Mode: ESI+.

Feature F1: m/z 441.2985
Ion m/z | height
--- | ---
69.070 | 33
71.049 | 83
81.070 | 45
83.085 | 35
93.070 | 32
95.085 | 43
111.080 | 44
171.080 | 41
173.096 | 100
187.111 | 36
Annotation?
Ion formula C28H41O4+; adduct and structure open. Estimated probability 0.99. RT 4.9 min.

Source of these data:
Species: Alternaria
MS platform: Q Exactive
Run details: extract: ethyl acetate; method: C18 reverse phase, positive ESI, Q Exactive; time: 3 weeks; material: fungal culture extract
Study: Chemical and Genetic Fungal Diversity
